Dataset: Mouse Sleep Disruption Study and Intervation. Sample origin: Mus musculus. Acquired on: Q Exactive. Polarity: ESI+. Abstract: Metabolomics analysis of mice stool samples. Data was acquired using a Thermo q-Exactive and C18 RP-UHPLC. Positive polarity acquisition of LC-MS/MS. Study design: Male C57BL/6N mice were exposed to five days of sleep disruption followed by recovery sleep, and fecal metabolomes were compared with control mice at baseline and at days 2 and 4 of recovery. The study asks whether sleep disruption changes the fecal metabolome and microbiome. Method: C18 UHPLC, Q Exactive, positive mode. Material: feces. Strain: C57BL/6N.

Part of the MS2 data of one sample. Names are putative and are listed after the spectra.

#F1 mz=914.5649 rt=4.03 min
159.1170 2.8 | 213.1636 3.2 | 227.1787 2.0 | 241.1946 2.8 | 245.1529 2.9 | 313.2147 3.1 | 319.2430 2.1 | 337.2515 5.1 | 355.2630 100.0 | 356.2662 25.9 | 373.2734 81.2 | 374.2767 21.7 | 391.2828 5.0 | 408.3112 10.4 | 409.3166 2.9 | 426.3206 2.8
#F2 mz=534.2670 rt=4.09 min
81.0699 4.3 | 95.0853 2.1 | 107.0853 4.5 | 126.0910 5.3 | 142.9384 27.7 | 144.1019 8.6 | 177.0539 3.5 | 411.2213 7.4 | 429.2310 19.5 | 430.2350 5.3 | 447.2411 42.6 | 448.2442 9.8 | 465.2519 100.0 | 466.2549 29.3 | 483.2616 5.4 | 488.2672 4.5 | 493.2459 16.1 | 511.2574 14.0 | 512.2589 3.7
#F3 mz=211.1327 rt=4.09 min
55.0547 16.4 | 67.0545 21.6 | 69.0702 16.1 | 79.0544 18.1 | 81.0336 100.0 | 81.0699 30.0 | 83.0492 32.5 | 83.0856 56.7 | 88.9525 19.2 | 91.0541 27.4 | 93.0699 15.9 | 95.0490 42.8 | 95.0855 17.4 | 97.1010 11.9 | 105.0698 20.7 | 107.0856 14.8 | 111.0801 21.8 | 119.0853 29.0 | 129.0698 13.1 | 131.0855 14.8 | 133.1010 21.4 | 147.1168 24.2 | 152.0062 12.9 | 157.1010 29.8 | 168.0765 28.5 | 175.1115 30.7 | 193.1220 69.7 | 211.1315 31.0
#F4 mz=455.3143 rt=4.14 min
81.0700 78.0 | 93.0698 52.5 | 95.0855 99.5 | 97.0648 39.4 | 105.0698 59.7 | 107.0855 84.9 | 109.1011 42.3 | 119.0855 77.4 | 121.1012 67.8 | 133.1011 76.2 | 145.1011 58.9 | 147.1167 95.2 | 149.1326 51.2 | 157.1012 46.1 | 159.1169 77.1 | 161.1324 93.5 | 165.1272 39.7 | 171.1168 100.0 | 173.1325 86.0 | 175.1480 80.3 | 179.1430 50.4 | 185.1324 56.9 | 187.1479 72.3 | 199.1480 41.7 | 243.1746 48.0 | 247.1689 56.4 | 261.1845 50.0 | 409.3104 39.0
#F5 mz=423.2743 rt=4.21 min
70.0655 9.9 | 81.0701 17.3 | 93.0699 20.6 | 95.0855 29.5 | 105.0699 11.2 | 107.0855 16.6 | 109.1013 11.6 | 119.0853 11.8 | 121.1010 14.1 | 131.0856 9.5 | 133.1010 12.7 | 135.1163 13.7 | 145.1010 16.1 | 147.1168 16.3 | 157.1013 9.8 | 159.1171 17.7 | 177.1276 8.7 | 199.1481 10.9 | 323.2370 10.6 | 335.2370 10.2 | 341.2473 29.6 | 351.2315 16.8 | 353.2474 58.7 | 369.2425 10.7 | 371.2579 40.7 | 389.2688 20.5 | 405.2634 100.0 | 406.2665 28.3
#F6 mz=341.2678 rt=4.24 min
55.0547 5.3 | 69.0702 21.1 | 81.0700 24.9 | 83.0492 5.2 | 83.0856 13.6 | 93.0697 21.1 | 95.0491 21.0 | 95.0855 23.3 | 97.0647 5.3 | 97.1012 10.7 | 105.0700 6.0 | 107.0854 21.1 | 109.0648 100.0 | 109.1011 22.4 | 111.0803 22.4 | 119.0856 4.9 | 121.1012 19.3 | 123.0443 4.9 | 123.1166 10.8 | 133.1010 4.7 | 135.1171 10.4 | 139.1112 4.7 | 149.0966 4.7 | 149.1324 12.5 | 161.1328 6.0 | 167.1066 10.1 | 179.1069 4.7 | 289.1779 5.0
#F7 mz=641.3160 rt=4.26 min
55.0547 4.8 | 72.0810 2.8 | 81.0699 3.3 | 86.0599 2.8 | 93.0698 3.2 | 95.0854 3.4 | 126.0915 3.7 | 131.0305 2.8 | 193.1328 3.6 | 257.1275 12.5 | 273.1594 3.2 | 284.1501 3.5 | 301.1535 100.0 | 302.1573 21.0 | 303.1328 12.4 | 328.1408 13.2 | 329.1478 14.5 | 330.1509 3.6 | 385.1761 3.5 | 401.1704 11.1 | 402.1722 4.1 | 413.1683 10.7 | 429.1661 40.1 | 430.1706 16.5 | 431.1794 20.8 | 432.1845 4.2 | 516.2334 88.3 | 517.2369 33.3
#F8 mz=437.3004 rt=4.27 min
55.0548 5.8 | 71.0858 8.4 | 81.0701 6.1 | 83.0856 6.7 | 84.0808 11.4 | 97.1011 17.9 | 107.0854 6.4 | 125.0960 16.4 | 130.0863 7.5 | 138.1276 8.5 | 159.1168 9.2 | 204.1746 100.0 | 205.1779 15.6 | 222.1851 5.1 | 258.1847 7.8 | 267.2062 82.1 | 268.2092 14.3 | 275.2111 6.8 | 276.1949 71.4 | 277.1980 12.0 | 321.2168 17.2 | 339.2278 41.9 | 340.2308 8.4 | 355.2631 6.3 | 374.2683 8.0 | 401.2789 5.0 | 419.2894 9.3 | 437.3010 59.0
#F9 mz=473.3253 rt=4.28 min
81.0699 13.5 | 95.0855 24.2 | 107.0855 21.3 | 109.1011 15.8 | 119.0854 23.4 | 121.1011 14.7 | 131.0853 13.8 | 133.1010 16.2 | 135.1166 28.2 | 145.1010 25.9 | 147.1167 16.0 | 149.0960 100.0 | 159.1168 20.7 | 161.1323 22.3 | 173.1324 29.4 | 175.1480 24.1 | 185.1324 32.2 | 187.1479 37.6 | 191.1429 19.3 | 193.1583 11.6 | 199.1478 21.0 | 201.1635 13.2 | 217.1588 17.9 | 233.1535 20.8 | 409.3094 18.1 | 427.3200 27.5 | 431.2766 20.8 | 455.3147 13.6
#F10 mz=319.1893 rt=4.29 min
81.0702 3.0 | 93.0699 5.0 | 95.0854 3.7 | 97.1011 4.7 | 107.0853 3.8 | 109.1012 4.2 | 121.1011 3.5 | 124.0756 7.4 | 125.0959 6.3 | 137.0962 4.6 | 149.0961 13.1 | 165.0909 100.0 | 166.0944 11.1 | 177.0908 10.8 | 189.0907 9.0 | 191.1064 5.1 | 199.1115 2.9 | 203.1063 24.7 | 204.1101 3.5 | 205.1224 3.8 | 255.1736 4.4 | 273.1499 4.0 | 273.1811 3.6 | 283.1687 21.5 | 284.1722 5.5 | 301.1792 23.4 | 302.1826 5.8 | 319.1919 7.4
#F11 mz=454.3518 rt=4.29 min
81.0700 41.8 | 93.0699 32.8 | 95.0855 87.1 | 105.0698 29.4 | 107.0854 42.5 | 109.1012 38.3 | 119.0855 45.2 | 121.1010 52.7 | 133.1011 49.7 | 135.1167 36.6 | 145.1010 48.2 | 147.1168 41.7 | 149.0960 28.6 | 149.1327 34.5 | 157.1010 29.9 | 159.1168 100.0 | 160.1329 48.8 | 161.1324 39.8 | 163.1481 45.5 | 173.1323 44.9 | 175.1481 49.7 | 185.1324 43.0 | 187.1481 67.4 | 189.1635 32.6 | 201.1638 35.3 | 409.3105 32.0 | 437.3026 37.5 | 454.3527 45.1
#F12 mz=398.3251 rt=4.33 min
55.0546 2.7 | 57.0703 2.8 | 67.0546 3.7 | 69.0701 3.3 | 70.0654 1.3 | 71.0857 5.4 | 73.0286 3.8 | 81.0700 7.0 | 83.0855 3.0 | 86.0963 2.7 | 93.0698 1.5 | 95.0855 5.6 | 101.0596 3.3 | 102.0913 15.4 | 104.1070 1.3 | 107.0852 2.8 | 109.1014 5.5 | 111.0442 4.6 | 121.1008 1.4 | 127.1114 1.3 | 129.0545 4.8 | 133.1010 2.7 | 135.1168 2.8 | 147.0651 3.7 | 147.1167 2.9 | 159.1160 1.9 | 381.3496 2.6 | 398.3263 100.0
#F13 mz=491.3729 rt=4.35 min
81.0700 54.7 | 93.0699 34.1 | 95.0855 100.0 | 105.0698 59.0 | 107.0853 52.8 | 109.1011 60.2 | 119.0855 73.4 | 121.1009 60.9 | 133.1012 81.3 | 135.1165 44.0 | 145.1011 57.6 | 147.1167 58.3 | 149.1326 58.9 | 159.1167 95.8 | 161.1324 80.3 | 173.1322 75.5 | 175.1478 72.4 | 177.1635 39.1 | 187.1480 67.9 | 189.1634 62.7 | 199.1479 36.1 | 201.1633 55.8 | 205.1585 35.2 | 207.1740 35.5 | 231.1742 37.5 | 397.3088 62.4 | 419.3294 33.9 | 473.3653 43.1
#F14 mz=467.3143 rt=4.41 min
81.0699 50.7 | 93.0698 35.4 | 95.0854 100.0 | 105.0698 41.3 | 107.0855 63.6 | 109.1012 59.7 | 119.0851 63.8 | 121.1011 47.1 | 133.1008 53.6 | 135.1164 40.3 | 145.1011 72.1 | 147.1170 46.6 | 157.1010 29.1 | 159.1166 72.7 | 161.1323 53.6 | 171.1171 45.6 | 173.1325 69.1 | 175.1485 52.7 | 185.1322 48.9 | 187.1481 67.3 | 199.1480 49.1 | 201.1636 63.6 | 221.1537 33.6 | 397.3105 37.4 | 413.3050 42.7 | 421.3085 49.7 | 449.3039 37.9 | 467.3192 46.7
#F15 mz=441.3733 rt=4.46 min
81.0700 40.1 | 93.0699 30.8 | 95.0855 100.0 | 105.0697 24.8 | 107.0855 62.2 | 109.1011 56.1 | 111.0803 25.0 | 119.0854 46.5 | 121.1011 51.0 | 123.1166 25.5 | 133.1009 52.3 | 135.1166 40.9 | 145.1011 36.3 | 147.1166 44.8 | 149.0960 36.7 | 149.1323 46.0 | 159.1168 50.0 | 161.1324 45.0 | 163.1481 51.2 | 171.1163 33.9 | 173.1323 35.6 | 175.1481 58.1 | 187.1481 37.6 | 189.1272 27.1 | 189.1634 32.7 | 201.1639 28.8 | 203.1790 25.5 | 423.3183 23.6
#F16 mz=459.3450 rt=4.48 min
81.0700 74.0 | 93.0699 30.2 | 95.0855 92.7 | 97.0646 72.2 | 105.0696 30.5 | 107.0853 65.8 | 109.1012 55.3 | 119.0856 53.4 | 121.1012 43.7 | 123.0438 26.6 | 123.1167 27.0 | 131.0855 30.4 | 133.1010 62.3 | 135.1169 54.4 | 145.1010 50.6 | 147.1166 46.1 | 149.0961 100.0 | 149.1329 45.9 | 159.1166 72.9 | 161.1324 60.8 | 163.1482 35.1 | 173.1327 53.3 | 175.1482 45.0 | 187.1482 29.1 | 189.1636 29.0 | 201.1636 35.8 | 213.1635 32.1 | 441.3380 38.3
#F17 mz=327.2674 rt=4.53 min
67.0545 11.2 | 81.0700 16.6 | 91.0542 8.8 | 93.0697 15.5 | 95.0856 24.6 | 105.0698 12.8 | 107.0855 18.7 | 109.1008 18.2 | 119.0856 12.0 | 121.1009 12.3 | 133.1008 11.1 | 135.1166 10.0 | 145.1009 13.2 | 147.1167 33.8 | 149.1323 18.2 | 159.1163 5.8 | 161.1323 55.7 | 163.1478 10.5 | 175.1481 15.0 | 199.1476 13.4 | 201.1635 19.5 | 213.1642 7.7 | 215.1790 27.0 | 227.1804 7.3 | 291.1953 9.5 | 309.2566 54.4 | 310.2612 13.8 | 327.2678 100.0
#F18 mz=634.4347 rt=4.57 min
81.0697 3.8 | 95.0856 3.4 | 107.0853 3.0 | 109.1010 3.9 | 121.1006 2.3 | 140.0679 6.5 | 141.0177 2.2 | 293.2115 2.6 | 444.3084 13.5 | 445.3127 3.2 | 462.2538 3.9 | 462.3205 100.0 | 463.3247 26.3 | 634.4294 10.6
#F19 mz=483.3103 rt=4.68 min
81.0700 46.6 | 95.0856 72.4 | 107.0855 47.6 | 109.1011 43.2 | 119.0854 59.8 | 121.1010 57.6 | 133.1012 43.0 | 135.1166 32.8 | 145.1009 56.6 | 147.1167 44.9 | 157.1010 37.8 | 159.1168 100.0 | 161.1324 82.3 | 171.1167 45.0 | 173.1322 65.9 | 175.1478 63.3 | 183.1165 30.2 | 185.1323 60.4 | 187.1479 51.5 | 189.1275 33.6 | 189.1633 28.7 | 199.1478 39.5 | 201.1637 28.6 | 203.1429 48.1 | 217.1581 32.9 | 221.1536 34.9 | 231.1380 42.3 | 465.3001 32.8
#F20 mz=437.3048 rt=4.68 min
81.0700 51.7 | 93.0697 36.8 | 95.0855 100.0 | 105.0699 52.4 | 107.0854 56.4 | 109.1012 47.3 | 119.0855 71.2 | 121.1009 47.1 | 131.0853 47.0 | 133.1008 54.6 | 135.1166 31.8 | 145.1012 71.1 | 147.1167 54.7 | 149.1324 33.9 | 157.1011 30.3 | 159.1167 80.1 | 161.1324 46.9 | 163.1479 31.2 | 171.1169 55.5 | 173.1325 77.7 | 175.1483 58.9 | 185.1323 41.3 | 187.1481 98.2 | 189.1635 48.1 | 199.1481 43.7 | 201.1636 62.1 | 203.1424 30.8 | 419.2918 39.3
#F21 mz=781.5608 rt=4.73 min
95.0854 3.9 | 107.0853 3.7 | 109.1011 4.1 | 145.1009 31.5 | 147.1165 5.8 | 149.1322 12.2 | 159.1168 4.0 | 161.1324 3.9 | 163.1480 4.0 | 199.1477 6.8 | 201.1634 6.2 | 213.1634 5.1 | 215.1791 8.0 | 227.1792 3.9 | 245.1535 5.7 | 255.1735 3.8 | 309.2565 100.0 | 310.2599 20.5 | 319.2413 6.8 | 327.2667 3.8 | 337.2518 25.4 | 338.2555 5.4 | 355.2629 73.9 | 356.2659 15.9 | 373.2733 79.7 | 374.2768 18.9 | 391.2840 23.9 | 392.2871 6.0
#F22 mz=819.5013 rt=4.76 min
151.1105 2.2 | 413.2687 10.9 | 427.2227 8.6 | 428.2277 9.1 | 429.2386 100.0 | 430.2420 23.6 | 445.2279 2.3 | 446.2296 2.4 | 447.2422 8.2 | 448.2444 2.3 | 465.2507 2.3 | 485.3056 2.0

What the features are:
F1 (914.5649): Not annotated.
F2 (534.2670): Unknown.
F3 (211.1327): Ion formula C12H19O3+; adduct and structure open.
Fragment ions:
  m/z 55.0547 C4H7+
  m/z 67.0545 C5H7+
  m/z 69.0702 C5H9+
  m/z 79.0544 C6H7+
  m/z 81.0336 C5H5O+
  m/z 81.0699 C6H9+
  m/z 83.0492 C5H7O+
  m/z 83.0856 C6H11+
  m/z 91.0541 C7H7+
  m/z 93.0699 C7H9+
  m/z 95.0490 C6H7O+
  m/z 95.0855 C7H11+
  m/z 97.1010 C7H13+
  m/z 105.0698 C8H9+
  m/z 107.0856 C8H11+
  m/z 111.0801 C7H11O+
  m/z 119.0853 C9H11+ loss of C3H8O3
  m/z 129.0698 C10H9+ loss of C2H10O3
  m/z 131.0855 C10H11+ loss of C2H8O3
  m/z 133.1010 C10H13+ loss of C2H6O3
  m/z 147.1168 C11H15+ loss of CH2O2 + H2O
  m/z 157.1010 C12H13+ loss of 3 H2O
  m/z 175.1115 C12H15O+ loss of 2 H2O
  m/z 193.1220 C12H17O2+ loss of H2O
  m/z 211.1315 C12H19O3+ (precursor)
F4 (455.3143): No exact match. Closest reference: Asiatic Acid, CC1CCC2(C(=O)O)CCC3(C)C(=CCC4C5(C)CC(O)C(O)C(C)(CO)C5CCC43C)C2C1C ([M+H-H2O]+ 471.3469), shifted by -16.0313 (-CH4). 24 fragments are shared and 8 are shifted. That gives C29H43O4+. The link is tentative.
Fragment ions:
  m/z 81.0700 C6H9+
  m/z 93.0698 C7H9+
  m/z 95.0855 C7H11+
  m/z 105.0698 C8H9+
  m/z 107.0855 C8H11+
  m/z 109.1011 C8H13+
  m/z 119.0855 C9H11+
  m/z 133.1011 C10H13+
  m/z 145.1011 C11H13+
  m/z 147.1167 C11H15+
  m/z 149.1326 C11H17+
  m/z 157.1012 C12H13+
  m/z 159.1169 C12H15+
  m/z 161.1324 C12H17+
  m/z 171.1168 C13H15+
  m/z 173.1325 C13H17+
  m/z 175.1480 C13H19+
  m/z 185.1324 C14H17+
  m/z 187.1479 C14H19+
  m/z 199.1480 C15H19+
  m/z 247.1689 C16H23O2+
  m/z 261.1845 C17H25O2+
  m/z 409.3104 C28H41O2+ loss of CH2O2
F5 (423.2743): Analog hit: a known compound | CC(CCC(=O)O)C1CCC2C3C(=O)C(O)C4CC(O)CCC4(C)C3CCC12C | [M+H]+ | delta +15.9949 | +O. 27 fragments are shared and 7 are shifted. Formula C24H38O6, [M+H]+. The scaffold is a hypothesis.
Fragment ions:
  m/z 81.0701 C6H9+
  m/z 93.0699 C7H9+
  m/z 95.0855 C7H11+
  m/z 105.0699 C8H9+
  m/z 107.0855 C8H11+
  m/z 109.1013 C8H13+
  m/z 119.0853 C9H11+
  m/z 131.0856 C10H11+
  m/z 133.1010 C10H13+
  m/z 135.1163 C10H15+
  m/z 145.1010 C11H13+
  m/z 147.1168 C11H15+
  m/z 157.1013 C12H13+
  m/z 159.1171 C12H15+
  m/z 177.1276 C12H17O+
  m/z 199.1481 C15H19+
  m/z 323.2370 C23H31O+
  m/z 341.2473 C23H33O2+ loss of CH6O4
  m/z 351.2315 C24H31O2+ loss of H8O4
  m/z 369.2425 C24H33O3+ loss of 3 H2O
  m/z 405.2634 C24H37O5+ loss of H2O
F6 (341.2678): Ion formula C20H37O4+; adduct and structure open.
Fragment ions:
  m/z 55.0547 C4H7+
  m/z 69.0702 C5H9+
  m/z 81.0700 C6H9+
  m/z 83.0492 C5H7O+
  m/z 83.0856 C6H11+
  m/z 93.0697 C7H9+
  m/z 95.0491 C6H7O+
  m/z 95.0855 C7H11+
  m/z 97.0647 C6H9O+
  m/z 97.1012 C7H13+
  m/z 105.0700 C8H9+
  m/z 107.0854 C8H11+
  m/z 109.0648 C7H9O+
  m/z 109.1011 C8H13+
  m/z 111.0803 C7H11O+
  m/z 119.0856 C9H11+
  m/z 123.0443 C7H7O2+
  m/z 123.1166 C9H15+
  m/z 133.1010 C10H13+
  m/z 135.1171 C10H15+
  m/z 139.1112 C9H15O+
  m/z 149.0966 C10H13O+
  m/z 149.1324 C11H17+
  m/z 161.1328 C12H17+
  m/z 167.1066 C10H15O2+
  m/z 179.1069 C11H15O2+
F7 (641.3160): No annotation.
F8 (437.3004): Tentative composition C24H41N2O5+.
Fragment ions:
  m/z 55.0548 C4H7+
  m/z 71.0858 C5H11+
  m/z 81.0701 C6H9+
  m/z 83.0856 C6H11+
  m/z 84.0808 C5H10N+
  m/z 97.1011 C7H13+
  m/z 107.0854 C8H11+
  m/z 125.0960 C8H13O+
  m/z 130.0863 C6H12NO2+
  m/z 138.1276 C9H16N+
  m/z 159.1168 C12H15+
  m/z 204.1746 C14H22N+
  m/z 222.1851 C14H24NO+
  m/z 258.1847 C17H24NO+
  m/z 267.2062 C15H27N2O2+
  m/z 275.2111 C17H27N2O+
  m/z 276.1949 C17H26NO2+
  m/z 321.2168 C18H29N2O3+
  m/z 339.2278 C18H31N2O4+ loss of C6H10O
  m/z 374.2683 C23H36NO3+ loss of CH5NO2
  m/z 401.2789 C24H37N2O3+ loss of 2 H2O
  m/z 419.2894 C24H39N2O4+ loss of H2O
  m/z 437.3010 C24H41N2O5+ (precursor)
F9 (473.3253): Level 3: related to the [M+H]+ ion of a known compound, C=C(C)C1CCC2(C(=O)O)CCC3(C)C(CCC4C5(C)CCC(=O)C(C)(C)C5C(O)CC43C)C12, with +O -CH2 (+1.9793 Da). 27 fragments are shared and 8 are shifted. Ion C29H45O5+, neutral C29H44O5. The formula is firmer than the structure.
Fragment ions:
  m/z 81.0699 C6H9+
  m/z 95.0855 C7H11+
  m/z 107.0855 C8H11+
  m/z 109.1011 C8H13+
  m/z 119.0854 C9H11+
  m/z 131.0853 C10H11+
  m/z 133.1010 C10H13+
  m/z 135.1166 C10H15+
  m/z 145.1010 C11H13+
  m/z 147.1167 C11H15+
  m/z 149.0960 C10H13O+
  m/z 159.1168 C12H15+
  m/z 161.1323 C12H17+
  m/z 173.1324 C13H17+
  m/z 175.1480 C13H19+
  m/z 185.1324 C14H17+
  m/z 187.1479 C14H19+
  m/z 191.1429 C13H19O+
  m/z 193.1583 C13H21O+
  m/z 199.1478 C15H19+
  m/z 201.1635 C15H21+
  m/z 217.1588 C15H21O+
  m/z 233.1535 C15H21O2+
  m/z 409.3094 C28H41O2+ loss of CH2O2 + H2O
  m/z 455.3147 C29H43O4+ loss of H2O
F10 (319.1893): Ion formula C19H27O4+; adduct and structure open.
Fragment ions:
  m/z 93.0699 C7H9+
  m/z 97.1011 C7H13+
  m/z 109.1012 C8H13+
  m/z 125.0959 C8H13O+
  m/z 137.0962 C9H13O+
  m/z 149.0961 C10H13O+
  m/z 165.0909 C10H13O2+
  m/z 177.0908 C11H13O2+
  m/z 189.0907 C12H13O2+
  m/z 191.1064 C12H15O2+
  m/z 203.1063 C13H15O2+
  m/z 255.1736 C18H23O+ loss of CH2O2 + H2O
  m/z 283.1687 C19H23O2+ loss of 2 H2O
  m/z 301.1792 C19H25O3+ loss of H2O
  m/z 319.1919 C19H27O4+ (precursor)
F11 (454.3518): Tentative composition C26H48NO5+.
Fragment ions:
  m/z 81.0700 C6H9+
  m/z 93.0699 C7H9+
  m/z 95.0855 C7H11+
  m/z 105.0698 C8H9+
  m/z 107.0854 C8H11+
  m/z 109.1012 C8H13+
  m/z 119.0855 C9H11+
  m/z 133.1011 C10H13+
  m/z 135.1167 C10H15+
  m/z 145.1010 C11H13+
  m/z 147.1168 C11H15+
  m/z 149.0960 C10H13O+
  m/z 149.1327 C11H17+
  m/z 157.1010 C12H13+
  m/z 159.1168 C12H15+
  m/z 160.1329 C8H18NO2+
  m/z 161.1324 C12H17+
  m/z 163.1481 C12H19+
  m/z 173.1323 C13H17+
  m/z 175.1481 C13H19+
  m/z 185.1324 C14H17+
  m/z 187.1481 C14H19+
  m/z 189.1635 C14H21+
  m/z 201.1638 C15H21+
  m/z 454.3527 C26H48NO5+ (precursor)
F12 (398.3251): Ion formula C23H44NO4+; adduct and structure open.
Fragment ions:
  m/z 55.0546 C4H7+
  m/z 57.0703 C4H9+
  m/z 67.0546 C5H7+
  m/z 69.0701 C5H9+
  m/z 70.0654 C4H8N+
  m/z 71.0857 C5H11+
  m/z 73.0286 C3H5O2+
  m/z 81.0700 C6H9+
  m/z 83.0855 C6H11+
  m/z 86.0963 C5H12N+
  m/z 93.0698 C7H9+
  m/z 95.0855 C7H11+
  m/z 101.0596 C5H9O2+
  m/z 102.0913 C5H12NO+
  m/z 104.1070 C5H14NO+
  m/z 107.0852 C8H11+
  m/z 109.1014 C8H13+
  m/z 111.0442 C6H7O2+
  m/z 127.1114 C8H15O+
  m/z 129.0545 C6H9O3+
  m/z 133.1010 C10H13+
  m/z 135.1168 C10H15+
  m/z 147.0651 C6H11O4+
  m/z 147.1167 C11H15+
  m/z 159.1160 C12H15+
  m/z 398.3263 C23H44NO4+ (precursor)
F13 (491.3729): Ion formula C30H51O5+; adduct and structure open. Likely class: Prenol lipids.
Fragment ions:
  m/z 81.0700 C6H9+
  m/z 93.0699 C7H9+
  m/z 95.0855 C7H11+
  m/z 105.0698 C8H9+
  m/z 107.0853 C8H11+
  m/z 109.1011 C8H13+
  m/z 119.0855 C9H11+
  m/z 133.1012 C10H13+
  m/z 135.1165 C10H15+
  m/z 145.1011 C11H13+
  m/z 147.1167 C11H15+
  m/z 149.1326 C11H17+
  m/z 159.1167 C12H15+
  m/z 161.1324 C12H17+
  m/z 173.1322 C13H17+
  m/z 175.1478 C13H19+
  m/z 177.1635 C13H21+
  m/z 187.1480 C14H19+
  m/z 189.1634 C14H21+
  m/z 199.1479 C15H19+
  m/z 201.1633 C15H21+
  m/z 205.1585 C14H21O+
  m/z 207.1740 C14H23O+
  m/z 231.1742 C16H23O+
  m/z 397.3088 C27H41O2+ loss of C3H10O3
  m/z 419.3294 C30H43O+ loss of H8O4
F14 (467.3143): Ion formula C30H43O4+; adduct and structure open. Likely class: Prenol lipids.
Fragment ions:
  m/z 81.0699 C6H9+
  m/z 93.0698 C7H9+
  m/z 95.0854 C7H11+
  m/z 105.0698 C8H9+
  m/z 107.0855 C8H11+
  m/z 109.1012 C8H13+
  m/z 119.0851 C9H11+
  m/z 133.1008 C10H13+
  m/z 135.1164 C10H15+
  m/z 145.1011 C11H13+
  m/z 147.1170 C11H15+
  m/z 157.1010 C12H13+
  m/z 159.1166 C12H15+
  m/z 161.1323 C12H17+
  m/z 171.1171 C13H15+
  m/z 173.1325 C13H17+
  m/z 175.1485 C13H19+
  m/z 185.1322 C14H17+
  m/z 187.1481 C14H19+
  m/z 199.1480 C15H19+
  m/z 201.1636 C15H21+
  m/z 221.1537 C14H21O2+
  m/z 397.3105 C27H41O2+ loss of C3H2O2
  m/z 413.3050 C27H41O3+ loss of C3H2O
  m/z 421.3085 C29H41O2+ loss of CH2O2
  m/z 449.3039 C30H41O3+ loss of H2O
  m/z 467.3192 C30H43O4+ (precursor)
F15 (441.3733): Ion formula C30H49O2+; adduct and structure open. Likely class: Prenol lipids.
Fragment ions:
  m/z 81.0700 C6H9+
  m/z 93.0699 C7H9+
  m/z 95.0855 C7H11+
  m/z 105.0697 C8H9+
  m/z 107.0855 C8H11+
  m/z 109.1011 C8H13+
  m/z 111.0803 C7H11O+
  m/z 119.0854 C9H11+
  m/z 123.1166 C9H15+
  m/z 133.1009 C10H13+
  m/z 135.1166 C10H15+
  m/z 145.1011 C11H13+
  m/z 147.1166 C11H15+
  m/z 149.0960 C10H13O+
  m/z 149.1323 C11H17+
  m/z 159.1168 C12H15+
  m/z 161.1324 C12H17+
  m/z 163.1481 C12H19+
  m/z 171.1163 C13H15+
  m/z 173.1323 C13H17+
  m/z 175.1481 C13H19+
  m/z 187.1481 C14H19+
  m/z 189.1272 C13H17O+
  m/z 189.1634 C14H21+
  m/z 201.1639 C15H21+
  m/z 203.1790 C15H23+
F16 (459.3450): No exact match. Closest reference: alisol A 24-acetate, CC(=O)OC(C(O)CC(C)C1=C2CC(O)C3C4(C)CCC(=O)C(C)(C)C4CCC3(C)C2(C)CC1)C(C)(C)O ([M+H-H2O]+ 515.3731), shifted by -56.0262 (-C3H4O). 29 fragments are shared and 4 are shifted. Ion formula C29H47O4+. The formula is firmer than the structure.
Fragment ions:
  m/z 81.0700 C6H9+
  m/z 93.0699 C7H9+
  m/z 95.0855 C7H11+
  m/z 97.0646 C6H9O+
  m/z 105.0696 C8H9+
  m/z 107.0853 C8H11+
  m/z 109.1012 C8H13+
  m/z 119.0856 C9H11+
  m/z 123.1167 C9H15+
  m/z 131.0855 C10H11+
  m/z 133.1010 C10H13+
  m/z 135.1169 C10H15+
  m/z 145.1010 C11H13+
  m/z 147.1166 C11H15+
  m/z 149.0961 C10H13O+
  m/z 149.1329 C11H17+
  m/z 159.1166 C12H15+
  m/z 161.1324 C12H17+
  m/z 163.1482 C12H19+
  m/z 173.1327 C13H17+
  m/z 175.1482 C13H19+
  m/z 187.1482 C14H19+
  m/z 189.1636 C14H21+
  m/z 201.1636 C15H21+
  m/z 213.1635 C16H21+
F17 (327.2674): Ion formula C23H35O+; adduct and structure open. Likely class: Steroids and steroid derivatives.
Fragment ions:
  m/z 67.0545 C5H7+
  m/z 81.0700 C6H9+
  m/z 91.0542 C7H7+
  m/z 93.0697 C7H9+
  m/z 95.0856 C7H11+
  m/z 105.0698 C8H9+
  m/z 107.0855 C8H11+
  m/z 109.1008 C8H13+
  m/z 119.0856 C9H11+
  m/z 133.1008 C10H13+
  m/z 135.1166 C10H15+
  m/z 145.1009 C11H13+
  m/z 147.1167 C11H15+
  m/z 149.1323 C11H17+
  m/z 159.1163 C12H15+
  m/z 161.1323 C12H17+
  m/z 163.1478 C12H19+
  m/z 175.1481 C13H19+
  m/z 199.1476 C15H19+
  m/z 201.1635 C15H21+
  m/z 213.1642 C16H21+
  m/z 215.1790 C16H23+
  m/z 227.1804 C17H23+
  m/z 309.2566 C23H33+ loss of H2O
  m/z 327.2678 C23H35O+ (precursor)
F18 (634.4347): Unknown.
F19 (483.3103): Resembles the [M+H]+ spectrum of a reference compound (C#CCOC(=O)C1(C)CCC2(C)CCC3(C)C(=C2C1)CC(=O)C1C2(C)CCC(OC(C)=O)C(C)(C)C2CCC13C, m/z 551.3731); the precursor differs by -C5H8. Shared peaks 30, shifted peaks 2. That gives C30H42O5 ([M+H]+). Treat the relationship as a lead only.
Fragment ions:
  m/z 81.0700 C6H9+
  m/z 95.0856 C7H11+
  m/z 107.0855 C8H11+
  m/z 109.1011 C8H13+
  m/z 119.0854 C9H11+
  m/z 133.1012 C10H13+
  m/z 135.1166 C10H15+
  m/z 145.1009 C11H13+
  m/z 147.1167 C11H15+
  m/z 157.1010 C12H13+
  m/z 159.1168 C12H15+
  m/z 161.1324 C12H17+
  m/z 171.1167 C13H15+
  m/z 173.1322 C13H17+
  m/z 175.1478 C13H19+
  m/z 185.1323 C14H17+
  m/z 187.1479 C14H19+
  m/z 189.1633 C14H21+
  m/z 199.1478 C15H19+
  m/z 201.1637 C15H21+
  m/z 203.1429 C14H19O+
  m/z 217.1581 C15H21O+
F20 (437.3048): No confident match or formula.
F21 (781.5608): Ion formula C48H77O8+; adduct and structure open. Likely class: Steroids and steroid derivatives.
Fragment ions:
  m/z 109.1011 C8H13+
  m/z 145.1009 C11H13+
  m/z 147.1165 C11H15+
  m/z 149.1322 C11H17+
  m/z 159.1168 C12H15+
  m/z 163.1480 C12H19+
  m/z 199.1477 C15H19+
  m/z 201.1634 C15H21+
  m/z 213.1634 C16H21+
  m/z 215.1791 C16H23+
  m/z 245.1535 C16H21O2+
  m/z 309.2565 C23H33+
  m/z 319.2413 C24H31+
  m/z 337.2518 C24H33O+
  m/z 355.2629 C24H35O2+
  m/z 373.2733 C24H37O3+
  m/z 391.2840 C24H39O4+
F22 (819.5013): Not annotated.
